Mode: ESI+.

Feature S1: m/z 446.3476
[(74.0970; 100.00) [C4H12N+]  (446.3480; 81.40) [precursor]  (236.1488; 11.54)  (100.1127; 11.21) [C6H14N+]  (57.0706; 9.52) [C4H9+]  (224.2425; 8.86)  (144.1026; 7.12) [C7H14NO2+]  (58.0660; 6.42) [C3H8N+]  (220.0995; 6.10)  (211.7800; 5.77)  (273.1752; 5.63)  (330.1151; 5.61)]
Annotation?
Level 3: LDGTS 14:0 | C24H47NO6 | [M+H]+. The spectrum gives chain length, not branching or attachment site. RT 8.6 min.

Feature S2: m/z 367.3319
[(156.1748; 100.00) [C10H22N+]  (367.3318; 93.55) [precursor]  (349.3215; 70.95) [C22H41N2O+ loss of H2O]  (166.1591; 20.15) [C11H20N+]  (212.1640; 17.72)  (83.0859; 14.36) [C6H11+]  (97.1018; 7.47) [C7H13+]  (74.0969; 6.59) [C4H12N+]  (55.0551; 6.40) [C4H7+]  (69.0708; 5.40) [C5H9+]  (173.2018; 5.11) [C10H25N2+]  (81.0706; 4.54) [C6H9+]  (121.1018; 4.41) [C9H13+]  (95.0863; 3.15)]
What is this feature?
C22H43N2O2+; most likely C22H42N2O2 as [M+H]+. No structure assigned. Likely class: Lactams. RT 9.0 min.
Possible structures for C22H42N2O2 [M+H]+ (probability): 10% O=C1CCCCCCCCCCC(=O)NCCCCCCCCCCN1 (in silico); 90% none of these

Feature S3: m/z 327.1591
[(299.1642; 100.00) [C19H23O3+ loss of CO]  (281.1534; 60.79)  (327.1573; 30.30) [precursor]  (239.1063; 23.33)  (95.0161; 15.61)  (98.9844; 13.27)  (89.0599; 11.98)  (238.0986; 10.21) [C16H14O2+•]  (303.3304; 9.97)  (77.0059; 9.09)  (81.0704; 8.84) [C6H9+]  (283.1701; 8.23) [C19H23O2+ loss of CO2]  (266.1273; 6.92)  (211.1115; 6.02) [C15H15O+]  (174.9910; 5.84)]
Annotation?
Composition C20H23O4+; not identified further. RT 9.1 min.
Possible structures for C20H22O4 [M+H]+ (probability): 23% triptonolide, CC(C)c1ccc2c(c1O)C(=O)CC1C3=C(CCC21C)C(=O)OC3; 11% CC(C)C1=CC2=CC3OC(=O)C4(C)CCC=C(C2=C(O)C1=O)C34C; 9% CC(C)c1cc2c(cc1O)C1(C)CCCC3(C)C(=O)OC(=C31)C2=O; 5% Triptoquinonide, CC(C)C1=CC(=O)C2=C(CCC3C4=C(CCC23C)C(=O)OC4)C1=O; 52% none of these

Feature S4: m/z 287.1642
[(159.0806; 100.00) [C11H11O+]  (287.1648; 23.38) [precursor]  (185.0954; 17.16)  (171.0804; 12.10) [C12H11O+]  (241.1593; 11.99) [C17H21O+ loss of CH2O2]  (143.0856; 5.21)  (223.1478; 4.77) [C17H19+ loss of CH2O2 + H2O]  (157.1022; 4.00)  (159.1159; 3.33)  (145.1013; 3.32) [C11H13+]  (121.1014; 3.12)  (93.0700; 3.05)  (133.1013; 2.91)  (269.1524; 2.67)  (187.1107; 2.60)  (69.0705; 2.51)  (95.0861; 2.43)  (81.0704; 2.38)]
What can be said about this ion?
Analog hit: 1,4a-dimethyl-9-oxo-7-propan-2-yl-3,4,10,10a-tetrahydro-2H-phenanthrene-1-carboxylic acid | CC(C)c1ccc2c(c1)C(=O)CC1C(C)(C(=O)O)CCCC21C | [M+H]+ | delta -28.0313 | -C2H4. (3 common, 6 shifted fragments) Ion C18H23O3+, neutral C18H22O3. Treat the relationship as a lead only. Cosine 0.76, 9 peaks. RT 9.1 min.

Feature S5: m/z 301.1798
[(301.1799; 100.00) [precursor]  (109.1015; 72.36) [C8H13+]  (131.0858; 69.68) [C10H11+]  (255.1748; 60.74) [C18H23O+ loss of CH2O2]  (137.0957; 15.27) [C9H13O+]  (95.0858; 12.39) [C7H11+]  (133.0648; 12.09) [C9H9O+]  (283.1685; 10.28)  (171.1159; 8.72)  (81.0703; 8.63) [C6H9+]  (143.0857; 8.10) [C11H11+]  (117.0701; 7.14) [C9H9+]  (241.1573; 6.62)  (211.1475; 6.41)  (147.0797; 6.32)  (224.2357; 6.18)  (173.0964; 6.12) [C12H13O+]  (119.0858; 5.84) [C9H11+]]
Which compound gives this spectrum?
Composition C19H25O3+; not identified further. Likely class: Prenol lipids. RT 9.1 min.

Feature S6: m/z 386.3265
[(74.0970; 100.00)  (81.0705; 12.98) [C6H9+]  (95.0861; 11.44) [C7H11+]  (57.0707; 10.85) [C4H9+]  (67.0549; 8.20) [C5H7+]  (221.8176; 7.15)  (121.1013; 7.05) [C9H13+]  (83.0861; 6.75) [C6H11+]  (71.0863; 6.56) [C5H11+]  (333.2794; 6.04) [C22H37O2+ loss of 2 H2O + NH3]  (119.0859; 5.90) [C9H11+]  (109.1015; 4.96) [C8H13+]  (135.1170; 4.88) [C10H15+]  (93.0706; 4.81) [C7H9+]  (351.2862; 4.74)  (107.0857; 4.41) [C8H11+]  (97.1021; 4.39) [C7H13+]  (161.1325; 4.02) [C12H17+]]
Which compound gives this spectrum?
Composition C22H44NO4+; not identified further. RT 9.2 min.

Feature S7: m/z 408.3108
[(74.0971; 100.00) [C4H12N+]  (408.3087; 11.90) [precursor]  (57.0707; 10.30) [C4H9+]  (390.2976; 5.03)  (89.0605; 4.01)  (195.1241; 3.74)  (98.0700; 3.09)]
What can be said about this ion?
Composition C24H42NO4+; not identified further. RT 9.3 min.

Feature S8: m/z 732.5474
[(59.0498; 100.00) [C3H7O+]  (74.0971; 68.99)  (183.1624; 45.65)  (117.0912; 25.95) [C6H13O2+]  (185.1595; 20.58)  (147.1852; 8.51)  (57.0341; 7.15) [C3H5O+]  (175.1328; 5.08) [C9H19O3+]  (99.0807; 4.34) [C6H11O+]  (303.3351; 2.60)  (56.9251; 2.03)]
Annotation?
Composition C36H78NO13+; not identified further. Likely class: Organooxygen compounds. RT 9.4 min.

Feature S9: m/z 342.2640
[(74.0970; 100.00) [C4H12N+]  (57.0706; 10.66) [C4H9+]  (303.3259; 2.80)]
Best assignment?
Composition C19H36NO4+; not identified further. RT 9.4 min.

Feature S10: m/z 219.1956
[(89.0602; 100.00)  (57.0706; 89.09) [C4H9+]  (55.0549; 45.96) [C4H7+]  (101.0966; 36.16) [C6H13O+]  (83.0861; 26.36) [C6H11+]  (203.1430; 25.38)  (107.0704; 24.44) [C4H11O3+]  (187.0868; 24.13)  (173.1325; 16.95)  (145.1013; 16.17)  (201.1633; 13.87)  (159.1168; 13.72)  (105.0703; 12.47)  (175.1486; 12.39)  (119.0856; 11.92)  (205.1106; 11.73)  (201.1274; 11.67)  (133.1011; 11.42)]
What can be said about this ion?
C12H27O3+; most likely C12H26O3 as [M+H]+. No structure assigned. Likely class: Organooxygen compounds. RT 9.4 min.
Possible structures for C12H26O3 [M+H]+ (probability): 48% 1-[2-(2-butoxyethoxy)ethoxy]butane, CCCCOCCOCCOCCCC; 52% none of these

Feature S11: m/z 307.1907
[(289.1802; 100.00) [C18H25O3+ loss of H2O]  (307.1902; 68.07) [precursor]  (229.0020; 14.59)  (222.1307; 13.17)  (261.1863; 11.38) [C17H25O2+ loss of CH2O2]  (81.0702; 10.69) [C6H9+]  (214.9860; 8.69)  (83.0862; 8.15) [C6H11+]  (71.0499; 8.02) [C4H7O+]  (57.0706; 7.94) [C4H9+]  (69.0704; 7.54) [C5H9+]  (109.0649; 7.10) [C7H9O+]  (145.1015; 7.10) [C11H13+]  (219.1375; 7.03)  (95.0863; 6.76) [C7H11+]  (131.1020; 6.60)  (107.0859; 6.19) [C8H11+]  (133.1023; 5.98) [C10H13+]]
Identity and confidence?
Composition C18H27O4+; not identified further. RT 9.5 min.

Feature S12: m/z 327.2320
[(159.1169; 100.00) [C12H15+]  (327.2320; 55.76) [precursor]  (133.1014; 33.42) [C10H13+]  (95.0163; 24.77)  (173.1332; 19.42) [C13H17+]  (117.0702; 11.13) [C9H9+]  (77.0058; 8.50)  (131.0856; 8.19) [C10H11+]  (145.1012; 7.83) [C11H13+]  (199.1477; 7.24) [C15H19+]  (95.0860; 6.58) [C7H11+]  (109.1016; 6.54) [C8H13+]  (135.1165; 5.07) [C10H15+]  (81.0704; 4.57) [C6H9+]  (185.1325; 3.81)  (157.1013; 3.51)  (121.1012; 3.27)  (169.1018; 3.24)]
Best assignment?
Composition C22H31O2+; not identified further. Likely class: Prenol lipids. RT 9.5 min.

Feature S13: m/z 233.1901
[(233.1900; 100.00) [precursor]  (217.1585; 17.75) [C15H21O+ loss of CH4]  (151.0747; 10.28)  (57.0705; 8.47) [C4H9+]  (121.1014; 3.25) [C9H13+]  (89.0601; 3.22)  (187.1084; 2.91)  (71.0861; 2.57) [C5H11+]  (187.1474; 2.50)  (107.0709; 2.35)  (69.0708; 2.34) [C5H9+]  (159.1174; 2.26) [C12H15+ loss of C4H10O]  (131.0858; 2.20) [C10H11+]  (119.0851; 2.15) [C9H11+]  (173.1336; 2.06) [C13H17+ loss of C3H8O]  (95.0856; 2.01) [C7H11+]  (211.0541; 1.89)  (135.0809; 1.78) [C9H11O+ loss of C7H14]]
What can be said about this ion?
Composition C16H25O+; not identified further. RT 9.5 min.

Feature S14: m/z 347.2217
[(107.0858; 100.00) [C8H11+]  (163.0754; 73.68) [C10H11O2+]  (165.1274; 67.29) [C11H17O+]  (329.2107; 12.56)  (219.0056; 10.55)  (147.1171; 7.04) [C11H15+]  (253.1585; 6.84) [C18H21O+ loss of C3H10O3]  (105.0699; 5.69) [C8H9+]  (95.0860; 5.65) [C7H11+]  (347.2200; 5.50) [precursor]  (57.0705; 5.29) [C4H9+]  (74.0969; 5.07)  (59.0497; 4.73) [C3H7O+]  (149.0962; 4.59) [C10H13O+]  (243.1743; 4.57) [C17H23O+]  (158.0724; 4.56)  (83.0861; 4.48) [C6H11+]  (133.1001; 4.34)]
What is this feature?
C21H31O4+; most likely C21H30O4 as [M+H]+. No structure assigned. RT 9.5 min.

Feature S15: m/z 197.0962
[(105.0339; 100.00) [C7H5O+ loss of C7H8]  (119.0494; 44.41) [C8H7O+ loss of C6H6]  (197.0965; 26.78) [precursor]  (57.0707; 5.26)  (95.0858; 4.42)  (80.9483; 3.63)  (109.1013; 2.59)  (81.0704; 2.52)  (53.0393; 2.30)  (182.1084; 2.11)  (179.1068; 2.03)]
Which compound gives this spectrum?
Composition C14H13O+; not identified further. RT 9.6 min.

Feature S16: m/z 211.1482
[(211.1488; 100.00) [precursor]  (169.1013; 49.85) [C13H13+ loss of C3H6]  (141.0699; 40.48) [C11H9+ loss of C5H10]  (95.0860; 18.33) [C7H11+]  (109.1015; 18.33) [C8H13+]  (71.0862; 14.99) [C5H11+]  (69.0705; 14.73) [C5H9+]  (57.0706; 12.50) [C4H9+]  (155.0852; 11.57) [C12H11+ loss of C4H8]  (183.1170; 11.18) [C14H15+ loss of C2H4]  (81.0704; 11.16) [C6H9+]  (123.0806; 10.73)  (83.0859; 8.22) [C6H11+]  (123.1171; 7.08) [C9H15+ loss of C7H4]  (153.0919; 6.14)  (55.0550; 6.11) [C4H7+]  (67.0549; 5.85) [C5H7+]  (119.9575; 5.71)]
Which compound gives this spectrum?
Composition C16H19+; not identified further. RT 9.8 min.

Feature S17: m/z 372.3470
[(83.0861; 100.00) [C6H11+]  (97.1017; 98.78) [C7H13+]  (69.0705; 91.31) [C5H9+]  (95.0860; 73.63) [C7H11+]  (81.0704; 70.36) [C6H9+]  (57.0706; 51.42) [C4H9+]  (111.1171; 46.19) [C8H15+]  (71.0862; 44.87) [C5H11+]  (55.0550; 36.25) [C4H7+]  (109.1016; 35.86) [C8H13+]  (67.0549; 34.96) [C5H7+]  (319.2985; 34.28)  (135.1168; 25.51) [C10H15+]  (216.8342; 25.44)  (121.1014; 23.44) [C9H13+]  (123.1169; 21.48) [C9H15+]  (301.2889; 20.08) [C22H37+ loss of H9NO3]  (74.0971; 19.24)]
Annotation?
Composition C22H46NO3+; not identified further. RT 10.0 min.

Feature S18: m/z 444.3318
[(89.0602; 100.00)  (121.0650; 81.40) [C8H9O+]  (57.0706; 80.42) [C4H9+]  (133.0861; 61.18)  (315.1800; 47.78)  (165.0910; 45.80) [C10H13O2+]  (74.0970; 26.83)  (233.1897; 23.00) [C16H25O+]  (209.1172; 19.47) [C12H17O3+]  (277.2159; 19.09)  (147.0806; 13.07) [C10H11O+]  (177.1132; 8.93)  (93.0702; 7.68) [C7H9+]  (217.7599; 6.83)  (87.0443; 5.39) [C4H7O2+]  (227.1281; 5.32) [C12H19O4+]  (80.9483; 4.24)  (271.1545; 3.53)]
Best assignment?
Composition C24H46NO6+; not identified further. Likely class: Benzene and substituted derivatives. RT 10.0 min.

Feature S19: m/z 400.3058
[(57.0706; 100.00) [C4H9+]  (74.0971; 56.74)  (89.0601; 47.66)  (311.2943; 45.48) [C20H39O2+ loss of C2H3NO3]  (271.1543; 45.41) [C14H23O5+]  (121.0650; 43.46) [C8H9O+]  (165.0909; 31.01) [C10H13O2+]  (101.0964; 25.98) [C6H13O+]  (55.0548; 25.85) [C4H7+]  (199.0729; 25.39)  (58.0738; 21.53)  (83.0859; 16.24) [C6H11+]  (133.0856; 15.62)  (98.9843; 13.75)  (102.0999; 12.02)  (200.0755; 11.52)  (143.0103; 10.20)  (209.1177; 9.50) [C12H17O3+]]
Which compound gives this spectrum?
Composition C22H42NO5+; not identified further. RT 10.1 min.

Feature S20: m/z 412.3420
[(74.0970; 100.00) [C4H12N+]  (57.0705; 11.63) [C4H9+]  (72.0352; 4.19)  (181.9779; 3.93)]
Which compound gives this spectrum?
Composition C24H46NO4+; not identified further. RT 10.1 min.

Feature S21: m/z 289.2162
[(231.1745; 100.00) [C16H23O+ loss of C3H6O]  (289.2155; 90.67) [precursor]  (189.1272; 27.32) [C13H17O+]  (233.1541; 16.03) [C15H21O2+ loss of C4H8]  (109.1014; 12.76) [C8H13+]  (161.0956; 12.50) [C11H13O+]  (175.1127; 9.97) [C12H15O+]  (95.0859; 9.95) [C7H11+]  (121.1016; 8.77) [C9H13+]  (133.1015; 8.69) [C10H13+]  (207.1373; 8.29)  (145.1014; 8.24) [C11H13+]  (83.0862; 8.20) [C6H11+]  (247.2049; 7.75)  (161.1324; 7.05) [C12H17+]  (69.0707; 6.51) [C5H9+]  (205.1590; 6.49) [C14H21O+ loss of C5H8O]  (271.1710; 6.39)]
What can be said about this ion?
Composition C19H29O2+; not identified further. Possibly formed in the source. RT 10.1 min.

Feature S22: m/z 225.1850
[(109.1015; 100.00) [C8H13+]  (105.0339; 80.66)  (95.0860; 77.05) [C7H11+]  (69.0705; 75.24) [C5H9+]  (123.1169; 70.65) [C9H15+]  (81.0703; 57.42) [C6H9+]  (113.0598; 45.24) [C6H9O2+]  (137.0964; 44.02) [C9H13O+ loss of C5H12O]  (127.0756; 43.85) [C7H11O2+ loss of C7H14]  (225.1855; 42.87) [precursor]  (123.0808; 41.43) [C8H11O+]  (155.1066; 41.43) [C9H15O2+ loss of C5H10]  (141.0912; 40.14) [C8H13O2+ loss of C6H12]  (57.0705; 37.62) [C4H9+]  (67.0548; 35.28) [C5H7+]  (151.1118; 34.64) [C10H15O+ loss of C4H10O]  (83.0862; 32.52) [C6H11+]  (119.0493; 31.69)]
Best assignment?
Composition C14H25O2+; not identified further. RT 10.2 min.

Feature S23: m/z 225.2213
[(95.0860; 100.00) [C7H11+]  (69.0705; 66.02) [C5H9+]  (109.1015; 58.11) [C8H13+]  (81.0705; 57.96) [C6H9+]  (83.0861; 51.81) [C6H11+]  (67.0549; 27.47) [C5H7+]  (123.1171; 23.91) [C9H15+]  (97.1016; 22.72) [C7H13+]  (55.0549; 21.24) [C4H7+]  (57.0706; 20.09) [C4H9+]  (71.0497; 14.78) [C4H7O+]  (71.0862; 12.04) [C5H11+]  (105.0339; 11.60)  (111.1170; 10.28) [C8H15+]  (137.1324; 9.05) [C10H17+ loss of C5H12O]  (207.2112; 7.01) [C15H27+ loss of H2O]  (85.0653; 6.56)  (85.1019; 4.98) [C6H13+]]
Which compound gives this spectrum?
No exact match. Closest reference: FOH 18:2 ([M+H]+ 267.2682), shifted by -42.0470 (-C3H6). 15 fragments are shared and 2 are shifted. Likely C15H28O, observed as [M+H]+. Likely change: C3H6 fewer (shorter chain). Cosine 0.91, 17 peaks. RT 10.3 min.

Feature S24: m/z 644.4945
[(89.0602; 100.00) [C4H9O2+]  (133.0861; 52.88) [C6H13O3+]  (74.0971; 31.79)  (177.1123; 10.77) [C8H17O4+]  (303.3293; 9.12)  (87.0448; 6.16) [C4H7O2+]  (123.9965; 4.40)]
What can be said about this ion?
Composition C32H70NO11+; not identified further. Likely class: Organooxygen compounds. RT 10.3 min.

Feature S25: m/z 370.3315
[(74.0970; 100.00) [C4H12N+]  (57.0705; 17.35) [C4H9+]  (81.0703; 14.75) [C6H9+]  (80.9485; 14.09)  (95.0858; 13.16) [C7H11+]  (71.0861; 10.41) [C5H11+]  (149.0236; 10.26)  (83.0862; 5.59) [C6H11+]  (109.1012; 5.52) [C8H13+]  (121.1017; 5.19) [C9H13+]  (67.0548; 5.07) [C5H7+]  (69.0704; 5.00) [C5H9+]  (135.1167; 4.48) [C10H15+]  (85.1013; 4.46) [C6H13+]  (335.2943; 4.35)  (97.1009; 4.16) [C7H13+]  (121.0649; 4.10)  (59.0139; 3.44)]
Best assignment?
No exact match. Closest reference: FA 17:1 amide of leucine ([M+H]+ 382.3316), shifted by -12.0000 (-C). (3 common, 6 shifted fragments) Likely C22H43NO3, observed as [M+H]+. Treat the relationship as a lead only. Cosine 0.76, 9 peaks. RT 10.3 min.

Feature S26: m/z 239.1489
[(89.0603; 100.00) [C4H9O2+]  (133.0860; 24.34) [C6H13O3+]  (95.0863; 15.10) [C7H11+]  (133.0651; 12.74)  (81.0705; 12.06) [C6H9+]  (69.0705; 11.02) [C5H9+]  (57.0705; 10.95) [C4H9+]  (219.0005; 9.66)  (109.1013; 8.81) [C8H13+]  (155.0852; 7.81)  (67.0549; 6.14) [C5H7+]  (83.0859; 5.95) [C6H11+]  (123.1170; 5.78) [C9H15+]  (55.0550; 5.42) [C4H7+]  (97.1015; 4.75) [C7H13+]  (71.0499; 4.52) [C4H7O+]  (71.0860; 4.45) [C5H11+]  (71.0133; 3.96)]
Best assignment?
Composition C10H23O6+; not identified further. Likely class: Organooxygen compounds. Possibly formed in the source. RT 10.4 min.

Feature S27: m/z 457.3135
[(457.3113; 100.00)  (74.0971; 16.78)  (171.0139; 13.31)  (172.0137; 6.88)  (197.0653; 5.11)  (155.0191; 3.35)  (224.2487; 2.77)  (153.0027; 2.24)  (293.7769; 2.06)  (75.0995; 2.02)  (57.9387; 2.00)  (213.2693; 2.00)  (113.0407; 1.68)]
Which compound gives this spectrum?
No confident match or formula. RT 10.8 min.

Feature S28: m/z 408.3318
[(74.0970; 100.00)  (89.0603; 28.00)  (73.0290; 16.17) [C3H5O2+]  (57.0706; 12.54) [C4H9+]  (220.0064; 11.36)  (75.1006; 10.13)  (117.0550; 9.84) [C5H9O3+]  (71.0860; 9.14) [C5H11+]  (195.1214; 7.07)  (85.1020; 6.76) [C6H13+]  (306.0379; 6.20)  (154.8125; 5.49)]
What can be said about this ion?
Composition C21H46NO6+; not identified further. RT 10.8 min.

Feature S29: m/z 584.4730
[(89.0602; 100.00) [C4H9O2+]  (133.0860; 38.62) [C6H13O3+]  (71.0861; 26.29) [C5H11+]  (57.0706; 25.24) [C4H9+]  (85.1017; 18.68) [C6H13+]  (177.1120; 9.78) [C8H17O4+]  (74.0970; 8.99)  (73.0654; 7.57) [C4H9O+]  (87.0445; 4.82) [C4H7O2+]  (97.1019; 3.61)  (69.0705; 3.20)  (117.0911; 3.13)  (217.1792; 2.91)  (83.0862; 2.84)  (99.1174; 2.52)  (130.0864; 2.29)  (113.1327; 2.19)]
What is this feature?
Composition C30H66NO9+; not identified further. Likely class: Organooxygen compounds. RT 10.9 min.

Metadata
Source given for the study: environmental samples
Instrument: Q Exactive HF
Preparation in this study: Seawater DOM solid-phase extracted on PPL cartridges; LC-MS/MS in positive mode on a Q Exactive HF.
Run details: method: LC-MS/MS positive mode, Q Exactive HF; setting: incubation experiment E1; material: seawater dissolved organic matter; extract: PPL solid-phase extraction
Title: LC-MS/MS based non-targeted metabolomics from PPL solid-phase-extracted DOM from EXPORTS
Keywords: DOM, LC-MS/MS
MassIVE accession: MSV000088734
